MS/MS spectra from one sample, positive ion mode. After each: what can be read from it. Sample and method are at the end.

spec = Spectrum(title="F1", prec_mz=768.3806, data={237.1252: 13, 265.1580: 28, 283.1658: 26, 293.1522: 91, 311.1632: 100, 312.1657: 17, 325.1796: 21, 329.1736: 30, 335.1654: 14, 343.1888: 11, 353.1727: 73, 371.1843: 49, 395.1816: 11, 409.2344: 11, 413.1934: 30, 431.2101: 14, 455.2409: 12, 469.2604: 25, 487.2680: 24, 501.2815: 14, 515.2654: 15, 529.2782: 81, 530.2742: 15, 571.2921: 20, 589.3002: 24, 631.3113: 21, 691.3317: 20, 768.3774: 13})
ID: Not annotated. It comes off at 8.7 min.

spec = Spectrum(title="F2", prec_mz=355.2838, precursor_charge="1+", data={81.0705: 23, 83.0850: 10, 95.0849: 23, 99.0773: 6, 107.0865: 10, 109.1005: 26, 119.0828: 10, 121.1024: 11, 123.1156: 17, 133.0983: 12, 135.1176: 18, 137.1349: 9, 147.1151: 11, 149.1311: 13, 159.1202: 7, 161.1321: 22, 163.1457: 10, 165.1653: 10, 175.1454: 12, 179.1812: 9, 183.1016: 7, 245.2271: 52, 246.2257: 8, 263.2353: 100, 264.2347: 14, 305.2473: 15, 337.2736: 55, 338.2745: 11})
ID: [M+H]+ of MG 18:2, C21H38O4; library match, given at the level the spectrum supports. (monoacylglycerol). It comes off at 9.1 min.
Fragment ions: 81.0705: C6H9+; 83.0850: C6H11+; 95.0849: C7H11+; 107.0865: C8H11+; 109.1005: C8H13+; 121.1024: C9H13+; 123.1156: C9H15+; 135.1176: C10H15+; 161.1321: C12H17+; 245.2271: C18H29+; 263.2353: C18H31O+ (C3H8O3 lost); 337.2736: C21H37O3+ (H2O lost)

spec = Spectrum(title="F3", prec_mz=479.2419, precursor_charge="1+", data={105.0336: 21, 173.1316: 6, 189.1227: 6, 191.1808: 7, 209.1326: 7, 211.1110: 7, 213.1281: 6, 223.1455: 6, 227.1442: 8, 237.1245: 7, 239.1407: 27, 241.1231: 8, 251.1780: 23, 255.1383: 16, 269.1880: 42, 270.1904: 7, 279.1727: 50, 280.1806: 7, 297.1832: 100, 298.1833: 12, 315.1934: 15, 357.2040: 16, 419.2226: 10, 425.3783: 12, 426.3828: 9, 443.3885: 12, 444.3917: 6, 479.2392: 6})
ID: The ion is C29H35O6+. (p = 0.97). It comes off at 8.7 min.
Fragment ions: 105.0336: C7H5O+; 173.1316: C13H17+; 191.1808: C14H23+; 209.1326: C16H17+; 211.1110: C15H15O+; 213.1281: C15H17O+; 227.1442: C16H19O+; 241.1231: C16H17O2+; 251.1780: C19H23+; 255.1383: C17H19O2+; 269.1880: C19H25O+; 279.1727: C20H23O+; 297.1832: C20H25O2+; 315.1934: C20H27O3+; 357.2040: C22H29O4+; 419.2226: C27H31O4+ (C2H4O2 lost); 479.2392: C29H35O6+ (precursor)
Possible structures for C29H34O6 [M+H]+ (probability): 0.07 CC(=O)OC1C(C)=CC23C(=O)C(C=C(C)C(OC(=O)c4ccccc4)C12O)C1C(CC3C)C1(C)C; 0.05 CC(=O)OC1C(C)=CC2(OC(=O)c3ccccc3)C(=O)C(C)=CC3C(CCC4(C)OC4C12)C3(C)C; 0.88 other

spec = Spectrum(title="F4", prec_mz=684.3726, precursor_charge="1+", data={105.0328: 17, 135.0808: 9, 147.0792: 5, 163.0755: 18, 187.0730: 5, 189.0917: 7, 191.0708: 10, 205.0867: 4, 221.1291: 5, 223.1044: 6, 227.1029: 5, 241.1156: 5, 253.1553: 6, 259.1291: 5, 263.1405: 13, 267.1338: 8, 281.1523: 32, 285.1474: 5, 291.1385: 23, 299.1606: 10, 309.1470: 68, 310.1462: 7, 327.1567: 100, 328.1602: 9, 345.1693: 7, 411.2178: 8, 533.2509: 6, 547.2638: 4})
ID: C38H54NO10+; most likely C38H50O10 as [M+NH4]+. No structure assigned. Class: Prenol lipids. (p = 0.98). It comes off at 9.6 min.
Fragment ions: 105.0328: C7H5O+; 135.0808: C9H11O+; 147.0792: C10H11O+; 163.0755: C10H11O2+; 189.0917: C12H13O2+; 191.0708: C11H11O3+; 205.0867: C12H13O3+; 281.1523: C19H21O2+; 285.1474: C18H21O3+; 291.1385: C20H19O2+; 309.1470: C20H21O3+; 310.1462: C19H20NO3+; 327.1567: C20H23O4+; 345.1693: C20H25O5+; 411.2178: C25H31O5+

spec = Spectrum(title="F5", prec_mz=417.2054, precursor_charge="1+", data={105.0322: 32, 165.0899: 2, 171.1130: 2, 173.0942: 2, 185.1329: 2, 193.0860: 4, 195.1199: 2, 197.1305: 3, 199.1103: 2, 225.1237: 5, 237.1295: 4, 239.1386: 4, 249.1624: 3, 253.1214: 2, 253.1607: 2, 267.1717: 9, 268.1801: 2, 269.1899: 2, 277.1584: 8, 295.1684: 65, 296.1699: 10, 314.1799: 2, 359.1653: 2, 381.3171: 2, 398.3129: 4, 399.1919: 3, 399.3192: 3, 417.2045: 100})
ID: The ion is C27H29O4+. Another ion of the same compound would help confirm this. (p = 0.93). It comes off at 8.9 min.
Fragment ions: 193.0860: C11H13O3+; 277.1584: C20H21O+; 295.1684: C20H23O2+; 417.2045: C27H29O4+ (precursor)

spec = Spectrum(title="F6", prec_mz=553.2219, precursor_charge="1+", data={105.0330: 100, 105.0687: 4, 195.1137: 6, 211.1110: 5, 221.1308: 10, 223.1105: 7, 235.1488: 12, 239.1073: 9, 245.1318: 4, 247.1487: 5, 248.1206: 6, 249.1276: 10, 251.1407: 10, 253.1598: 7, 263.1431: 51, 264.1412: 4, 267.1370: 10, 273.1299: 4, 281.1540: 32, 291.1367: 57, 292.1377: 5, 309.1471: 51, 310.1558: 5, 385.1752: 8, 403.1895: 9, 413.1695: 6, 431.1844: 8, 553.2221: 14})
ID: The ion is C34H33O7+. (p = 0.97). It comes off at 9.5 min.
Fragment ions: 105.0330: C7H5O+; 105.0687: C8H9+; 211.1110: C15H15O+; 221.1308: C17H17+; 223.1105: C16H15O+; 235.1488: C18H19+; 239.1073: C16H15O2+; 245.1318: C19H17+; 247.1487: C19H19+; 249.1276: C18H17O+; 253.1598: C18H21O+; 263.1431: C19H19O+; 267.1370: C18H19O2+; 281.1540: C19H21O2+; 291.1367: C20H19O2+; 309.1471: C20H21O3+; 403.1895: C26H27O4+; 431.1844: C27H27O5+; 553.2221: C34H33O7+ (precursor)
Possible structures for C34H34O8 [M+H-H2O]+ (probability): 0.04 CC1=C2C3OC34CCC3C(C)(COC(=O)c5ccccc5)C(OC(=O)c5ccccc5)CCC3(C)C4C3OC23OC1=O; 0.04 CC1c2ccoc2CC2C1C(OC(=O)c1ccccc1)C(OC(=O)c1ccccc1)C1(O)C(C)(C(=O)O)C=CCC21C; 0.03 C=C(C)C12OC3(c4ccccc4)OC1C1C=C(CO)CC4(O)C(=O)C(C)=CC4C1(O3)C(C)C2OC(=O)c1ccccc1 (in silico); 0.89 other

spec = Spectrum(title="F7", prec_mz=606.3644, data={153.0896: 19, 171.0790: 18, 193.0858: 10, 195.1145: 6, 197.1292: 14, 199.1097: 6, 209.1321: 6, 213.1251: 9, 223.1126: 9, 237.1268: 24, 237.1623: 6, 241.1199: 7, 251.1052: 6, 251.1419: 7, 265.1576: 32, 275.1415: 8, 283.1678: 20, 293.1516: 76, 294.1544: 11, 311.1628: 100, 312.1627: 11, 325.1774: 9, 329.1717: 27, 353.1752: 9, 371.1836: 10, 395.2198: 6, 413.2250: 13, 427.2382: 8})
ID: No annotation. It comes off at 9.5 min.

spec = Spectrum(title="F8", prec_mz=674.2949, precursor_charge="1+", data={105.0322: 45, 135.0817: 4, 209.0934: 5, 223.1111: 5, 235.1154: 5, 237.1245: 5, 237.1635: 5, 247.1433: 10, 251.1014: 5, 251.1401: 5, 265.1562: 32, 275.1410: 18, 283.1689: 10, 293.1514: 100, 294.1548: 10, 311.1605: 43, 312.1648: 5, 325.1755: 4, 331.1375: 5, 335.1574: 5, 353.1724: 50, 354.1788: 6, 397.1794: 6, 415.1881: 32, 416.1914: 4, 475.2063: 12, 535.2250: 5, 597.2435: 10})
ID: C38H44NO10+; most likely C38H40O10 as [M+NH4]+. No structure assigned. Class: Prenol lipids. (p = 0.98). It comes off at 9.6 min.
Fragment ions: 105.0322: C7H5O+; 135.0817: C9H11O+; 223.1111: C16H15O+; 237.1635: C18H21+; 275.1410: C20H19O+; 283.1689: C19H23O2+; 293.1514: C20H21O2+; 331.1375: C15H23O8+; 353.1724: C22H25O4+; 397.1794: C27H25O3+; 415.1881: C27H27O4+; 597.2435: C36H37O8+ (C2H7NO2 lost)

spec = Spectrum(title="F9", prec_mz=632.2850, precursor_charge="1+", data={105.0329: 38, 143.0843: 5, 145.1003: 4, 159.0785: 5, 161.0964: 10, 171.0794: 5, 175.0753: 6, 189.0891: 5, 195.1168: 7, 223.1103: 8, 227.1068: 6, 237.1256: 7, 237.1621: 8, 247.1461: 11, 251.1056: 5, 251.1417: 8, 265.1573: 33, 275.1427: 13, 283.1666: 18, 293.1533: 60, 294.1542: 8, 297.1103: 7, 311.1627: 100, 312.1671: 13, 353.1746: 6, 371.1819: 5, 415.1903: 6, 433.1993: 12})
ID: C36H42NO9+; most likely C36H38O9 as [M+NH4]+. No structure assigned. Class: Prenol lipids. (p = 0.99). It comes off at 8.4 min.
Fragment ions: 105.0329: C7H5O+; 143.0843: C11H11+; 145.1003: C11H13+; 161.0964: C11H13O+; 171.0794: C12H11O+; 175.0753: C11H11O2+; 195.1168: C15H15+; 223.1103: C16H15O+; 227.1068: C15H15O2+; 237.1256: C17H17O+; 237.1621: C18H21+; 251.1056: C17H15O2+; 251.1417: C18H19O+; 265.1573: C19H21O+; 275.1427: C20H19O+; 293.1533: C20H21O2+; 297.1103: C18H17O4+; 311.1627: C20H23O3+; 353.1746: C22H25O4+; 415.1903: C27H27O4+; 433.1993: C27H29O5+

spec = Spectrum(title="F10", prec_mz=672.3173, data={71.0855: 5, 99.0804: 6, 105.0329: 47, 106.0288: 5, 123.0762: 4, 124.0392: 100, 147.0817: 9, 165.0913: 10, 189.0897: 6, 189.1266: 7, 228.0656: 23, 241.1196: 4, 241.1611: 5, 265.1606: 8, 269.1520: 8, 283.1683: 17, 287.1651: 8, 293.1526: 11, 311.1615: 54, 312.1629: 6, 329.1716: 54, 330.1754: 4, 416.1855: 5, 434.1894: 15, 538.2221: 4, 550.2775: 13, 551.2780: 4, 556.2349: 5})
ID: Unknown. It comes off at 9.1 min.

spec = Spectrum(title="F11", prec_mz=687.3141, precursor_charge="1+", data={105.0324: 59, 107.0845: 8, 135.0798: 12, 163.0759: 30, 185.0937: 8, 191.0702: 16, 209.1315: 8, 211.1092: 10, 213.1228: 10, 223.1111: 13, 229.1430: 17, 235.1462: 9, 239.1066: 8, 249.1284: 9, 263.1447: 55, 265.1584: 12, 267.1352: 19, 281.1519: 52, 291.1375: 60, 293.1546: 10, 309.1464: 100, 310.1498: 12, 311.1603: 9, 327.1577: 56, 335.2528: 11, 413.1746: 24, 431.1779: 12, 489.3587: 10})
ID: The ion is C40H47O10+. Class: Prenol lipids. (p = 0.94). It comes off at 9.4 min.
Fragment ions: 105.0324: C7H5O+; 107.0845: C8H11+; 135.0798: C9H11O+; 163.0759: C10H11O2+; 191.0702: C11H11O3+; 209.1315: C16H17+; 223.1111: C16H15O+; 229.1430: C12H21O4+; 235.1462: C18H19+; 239.1066: C16H15O2+; 249.1284: C18H17O+; 263.1447: C19H19O+; 265.1584: C19H21O+; 281.1519: C19H21O2+; 291.1375: C20H19O2+; 293.1546: C20H21O2+; 309.1464: C20H21O3+; 327.1577: C20H23O4+; 413.1746: C27H25O4+

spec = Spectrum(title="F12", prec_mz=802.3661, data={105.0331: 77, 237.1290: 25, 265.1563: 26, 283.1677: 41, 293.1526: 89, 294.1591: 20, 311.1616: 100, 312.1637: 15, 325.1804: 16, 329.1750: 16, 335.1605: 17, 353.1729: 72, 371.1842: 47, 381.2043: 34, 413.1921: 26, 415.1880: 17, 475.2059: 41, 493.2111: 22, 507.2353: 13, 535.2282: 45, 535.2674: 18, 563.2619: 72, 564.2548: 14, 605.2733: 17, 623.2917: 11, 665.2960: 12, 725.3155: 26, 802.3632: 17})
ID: No confident match or formula. It comes off at 9.2 min.

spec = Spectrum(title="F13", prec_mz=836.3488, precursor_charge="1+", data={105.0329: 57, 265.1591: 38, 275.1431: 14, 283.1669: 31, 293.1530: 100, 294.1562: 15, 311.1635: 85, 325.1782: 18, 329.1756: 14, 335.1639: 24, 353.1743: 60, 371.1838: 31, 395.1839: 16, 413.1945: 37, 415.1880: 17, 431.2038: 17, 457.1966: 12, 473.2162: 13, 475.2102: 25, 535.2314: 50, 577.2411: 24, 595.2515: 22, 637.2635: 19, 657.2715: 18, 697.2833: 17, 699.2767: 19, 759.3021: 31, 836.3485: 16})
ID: C44H54NO15+; most likely C44H50O15 as [M+NH4]+. No structure assigned. (p = 0.96). It comes off at 8.4 min.
Fragment ions: 105.0329: C7H5O+; 265.1591: C19H21O+; 275.1431: C20H19O+; 293.1530: C20H21O2+; 311.1635: C20H23O3+; 325.1782: C21H25O3+; 329.1756: C20H25O4+; 335.1639: C22H23O3+; 353.1743: C22H25O4+; 371.1838: C22H27O5+; 395.1839: C24H27O5+; 413.1945: C24H29O6+; 415.1880: C27H27O4+; 457.1966: C36H25+; 473.2162: C26H33O8+; 475.2102: C29H31O6+; 535.2314: C31H35O8+; 577.2411: C33H37O9+; 595.2515: C33H39O10+; 637.2635: C35H41O11+; 697.2833: C37H45O13+; 699.2767: C40H43O11+; 759.3021: C42H47O13+ (C2H7NO2 lost); 836.3485: C44H54NO15+ (precursor)

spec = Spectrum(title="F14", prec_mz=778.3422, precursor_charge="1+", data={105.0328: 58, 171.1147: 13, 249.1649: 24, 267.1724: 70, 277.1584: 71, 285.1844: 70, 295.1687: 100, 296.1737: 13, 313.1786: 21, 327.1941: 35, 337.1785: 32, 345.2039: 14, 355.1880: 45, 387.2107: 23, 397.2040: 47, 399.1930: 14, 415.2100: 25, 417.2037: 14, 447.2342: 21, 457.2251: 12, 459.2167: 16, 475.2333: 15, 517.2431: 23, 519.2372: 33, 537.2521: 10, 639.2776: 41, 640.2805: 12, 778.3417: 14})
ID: The ion is C42H52NO13+. (p = 1.00). It comes off at 8.6 min.
Fragment ions: 105.0328: C7H5O+; 249.1649: C19H21+; 267.1724: C19H23O+; 277.1584: C20H21O+; 285.1844: C19H25O2+; 295.1687: C20H23O2+; 313.1786: C20H25O3+; 327.1941: C21H27O3+; 337.1785: C22H25O3+; 345.2039: C21H29O4+; 355.1880: C22H27O4+; 387.2107: C30H27+; 399.1930: C27H27O3+; 415.2100: C24H31O6+; 417.2037: C27H29O4+; 459.2167: C29H31O5+; 475.2333: C26H35O8+; 517.2431: C28H37O9+; 519.2372: C31H35O7+; 639.2776: C35H43O11+; 778.3417: C42H52NO13+ (precursor)

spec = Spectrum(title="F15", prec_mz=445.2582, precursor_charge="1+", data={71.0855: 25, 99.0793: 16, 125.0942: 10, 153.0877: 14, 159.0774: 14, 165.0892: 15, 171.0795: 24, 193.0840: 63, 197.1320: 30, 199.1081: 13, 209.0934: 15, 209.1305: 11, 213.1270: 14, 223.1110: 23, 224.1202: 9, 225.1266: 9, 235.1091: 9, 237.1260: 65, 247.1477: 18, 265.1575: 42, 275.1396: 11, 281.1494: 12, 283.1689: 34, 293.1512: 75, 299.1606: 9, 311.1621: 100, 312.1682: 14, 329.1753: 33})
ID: The ion is C26H37O6+. (p = 0.98). It comes off at 8.6 min.
Fragment ions: 71.0855: C5H11+; 99.0793: C6H11O+; 171.0795: C12H11O+; 197.1320: C15H17+; 213.1270: C15H17O+; 223.1110: C16H15O+; 225.1266: C16H17O+; 237.1260: C17H17O+; 265.1575: C19H21O+; 283.1689: C19H23O2+; 311.1621: C20H23O3+; 329.1753: C20H25O4+

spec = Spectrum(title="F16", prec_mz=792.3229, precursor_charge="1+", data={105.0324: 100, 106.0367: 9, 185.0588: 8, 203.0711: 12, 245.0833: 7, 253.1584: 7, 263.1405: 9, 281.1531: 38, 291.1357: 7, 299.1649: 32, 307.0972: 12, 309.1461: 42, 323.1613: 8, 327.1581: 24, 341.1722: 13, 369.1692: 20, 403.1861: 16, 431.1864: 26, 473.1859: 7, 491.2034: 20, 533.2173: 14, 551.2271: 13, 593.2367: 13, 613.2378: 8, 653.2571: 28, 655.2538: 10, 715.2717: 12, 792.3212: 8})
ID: C42H50NO14+; most likely C42H46O14 as [M+NH4]+. No structure assigned. Class: Prenol lipids. (p = 0.95). It comes off at 8.7 min.
Fragment ions: 105.0324: C7H5O+; 185.0588: C12H9O2+; 203.0711: C12H11O3+; 253.1584: C18H21O+; 281.1531: C19H21O2+; 291.1357: C20H19O2+; 299.1649: C19H23O3+; 307.0972: C19H15O4+; 309.1461: C20H21O3+; 327.1581: C20H23O4+; 341.1722: C21H25O4+; 369.1692: C22H25O5+; 403.1861: C18H29NO9+•; 431.1864: C27H27O5+; 473.1859: C18H33O14+; 491.2034: C29H31O7+; 533.2173: C31H33O8+; 551.2271: C31H35O9+; 593.2367: C33H37O10+; 653.2571: C35H41O12+; 655.2538: C38H39O10+; 715.2717: C40H43O12+ (C2H7NO2 lost); 792.3212: C42H50NO14+ (precursor)

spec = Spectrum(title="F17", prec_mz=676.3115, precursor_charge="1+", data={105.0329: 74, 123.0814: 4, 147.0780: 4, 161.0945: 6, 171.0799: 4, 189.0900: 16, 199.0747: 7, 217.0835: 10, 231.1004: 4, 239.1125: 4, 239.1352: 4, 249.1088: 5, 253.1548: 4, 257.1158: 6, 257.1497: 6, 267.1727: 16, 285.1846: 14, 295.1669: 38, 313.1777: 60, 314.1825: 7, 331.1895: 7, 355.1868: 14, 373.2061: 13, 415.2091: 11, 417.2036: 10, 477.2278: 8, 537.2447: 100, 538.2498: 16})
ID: C38H46NO10+; most likely C38H42O10 as [M+NH4]+. No structure assigned. (p = 0.99). It comes off at 8.6 min.
Fragment ions: 105.0329: C7H5O+; 189.0900: C12H13O2+; 199.0747: C13H11O2+; 231.1004: C14H15O3+; 239.1125: C9H19O7+; 257.1158: C16H17O3+; 267.1727: C19H23O+; 285.1846: C19H25O2+; 295.1669: C20H23O2+; 313.1777: C20H25O3+; 331.1895: C20H27O4+; 373.2061: C15H33O10+; 415.2091: C24H31O6+; 417.2036: C27H29O4+; 477.2278: C29H33O6+; 537.2447: C31H37O8+

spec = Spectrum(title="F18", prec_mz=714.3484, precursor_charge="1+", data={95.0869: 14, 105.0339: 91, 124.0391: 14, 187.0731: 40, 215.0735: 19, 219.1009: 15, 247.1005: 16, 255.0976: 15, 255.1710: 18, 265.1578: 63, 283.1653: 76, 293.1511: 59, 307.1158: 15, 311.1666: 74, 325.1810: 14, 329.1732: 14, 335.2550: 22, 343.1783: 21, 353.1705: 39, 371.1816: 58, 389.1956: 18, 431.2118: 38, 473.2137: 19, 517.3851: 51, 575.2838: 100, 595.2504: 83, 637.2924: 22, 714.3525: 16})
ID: The ion is C38H52NO12+. Class: Prenol lipids. (p = 1.00). It comes off at 9.0 min.
Fragment ions: 105.0339: C7H5O+; 215.0735: C16H9N+•; 219.1009: C13H15O3+; 247.1005: C17H13NO+•; 265.1578: C19H21O+; 307.1158: C16H19O6+; 325.1810: C21H25O3+; 329.1732: C20H25O4+; 343.1783: C20H25NO4+•; 371.1816: C29H23+; 389.1956: C22H29O6+; 431.2118: C17H35O12+; 473.2137: C26H33O8+; 575.2838: C31H43O10+; 595.2504: C33H39O10+; 637.2924: C35H43NO10+•; 714.3525: C38H52NO12+ (precursor)

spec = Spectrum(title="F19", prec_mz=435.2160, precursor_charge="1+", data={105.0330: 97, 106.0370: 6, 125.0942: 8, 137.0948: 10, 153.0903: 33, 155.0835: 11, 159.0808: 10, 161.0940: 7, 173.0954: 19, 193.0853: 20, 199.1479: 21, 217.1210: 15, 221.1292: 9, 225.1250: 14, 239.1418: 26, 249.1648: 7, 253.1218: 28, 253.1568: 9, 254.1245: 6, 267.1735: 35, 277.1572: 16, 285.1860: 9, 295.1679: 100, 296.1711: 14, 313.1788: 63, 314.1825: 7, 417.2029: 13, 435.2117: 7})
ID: The ion is C27H31O5+. (p = 0.98). It comes off at 8.7 min.
Fragment ions: 105.0330: C7H5O+; 137.0948: C9H13O+; 153.0903: C9H13O2+; 159.0808: C11H11O+; 173.0954: C12H13O+; 193.0853: C11H13O3+; 199.1479: C15H19+; 217.1210: C14H17O2+; 239.1418: C17H19O+; 249.1648: C19H21+; 253.1218: C17H17O2+; 253.1568: C18H21O+; 267.1735: C19H23O+; 277.1572: C20H21O+; 285.1860: C19H25O2+; 295.1679: C20H23O2+; 313.1788: C20H25O3+; 417.2029: C27H29O4+ (H2O lost); 435.2117: C27H31O5+ (precursor)

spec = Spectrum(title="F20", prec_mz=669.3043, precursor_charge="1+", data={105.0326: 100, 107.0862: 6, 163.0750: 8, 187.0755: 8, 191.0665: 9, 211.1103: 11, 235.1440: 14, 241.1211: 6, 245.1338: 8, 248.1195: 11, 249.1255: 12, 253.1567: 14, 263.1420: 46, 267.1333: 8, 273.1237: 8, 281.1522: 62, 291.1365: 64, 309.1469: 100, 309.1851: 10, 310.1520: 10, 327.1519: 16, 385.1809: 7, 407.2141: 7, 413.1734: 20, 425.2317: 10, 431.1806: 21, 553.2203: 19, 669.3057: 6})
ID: The ion is C40H45O9+. Class: Prenol lipids. (p = 0.93). It comes off at 9.4 min.
Fragment ions: 105.0326: C7H5O+; 107.0862: C8H11+; 163.0750: C10H11O2+; 187.0755: C12H11O2+; 211.1103: C15H15O+; 241.1211: C16H17O2+; 245.1338: C19H17+; 248.1195: C18H16O+•; 249.1255: C18H17O+; 253.1567: C18H21O+; 263.1420: C19H19O+; 281.1522: C19H21O2+; 291.1365: C20H19O2+; 309.1469: C20H21O3+; 309.1851: C21H25O2+; 385.1809: C26H25O3+; 413.1734: C27H25O4+; 425.2317: C26H33O5+; 553.2203: C34H33O7+; 669.3057: C40H45O9+ (precursor)

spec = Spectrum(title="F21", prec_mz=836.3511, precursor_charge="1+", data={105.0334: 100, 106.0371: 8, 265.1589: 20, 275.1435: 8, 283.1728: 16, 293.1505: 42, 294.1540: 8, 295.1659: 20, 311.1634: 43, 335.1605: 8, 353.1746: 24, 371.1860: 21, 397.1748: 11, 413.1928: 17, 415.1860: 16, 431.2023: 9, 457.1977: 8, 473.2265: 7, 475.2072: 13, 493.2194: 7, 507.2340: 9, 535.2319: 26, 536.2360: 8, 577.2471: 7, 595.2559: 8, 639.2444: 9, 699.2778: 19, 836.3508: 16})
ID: C44H54NO15+; most likely C44H50O15 as [M+NH4]+. No structure assigned. (p = 0.93). It comes off at 8.9 min.
Fragment ions: 105.0334: C7H5O+; 265.1589: C19H21O+; 275.1435: C20H19O+; 311.1634: C20H23O3+; 353.1746: C22H25O4+; 371.1860: C22H27O5+; 397.1748: C19H27NO8+•; 415.1860: C19H29NO9+•; 431.2023: C31H27O2+; 475.2072: C21H33NO11+•; 493.2194: C29H33O7+; 507.2340: C30H35O7+; 535.2319: C31H35O8+; 639.2444: C34H39O12+; 699.2778: C40H43O11+; 836.3508: C44H54NO15+ (precursor)

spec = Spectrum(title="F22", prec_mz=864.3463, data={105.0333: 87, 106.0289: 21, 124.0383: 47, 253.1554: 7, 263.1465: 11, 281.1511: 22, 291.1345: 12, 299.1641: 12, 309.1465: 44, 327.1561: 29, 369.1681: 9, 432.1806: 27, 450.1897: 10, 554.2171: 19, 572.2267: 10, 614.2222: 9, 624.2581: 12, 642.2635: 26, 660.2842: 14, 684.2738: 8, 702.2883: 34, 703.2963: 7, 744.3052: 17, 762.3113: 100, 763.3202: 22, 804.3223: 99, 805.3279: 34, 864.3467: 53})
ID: No confident match or formula. It comes off at 9.0 min.

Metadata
Species: Euphorbia cyparissias
MS platform: Maxis II q-TOF
Preparation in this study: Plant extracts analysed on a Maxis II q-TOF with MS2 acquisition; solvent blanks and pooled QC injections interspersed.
Data set: Various plant parts
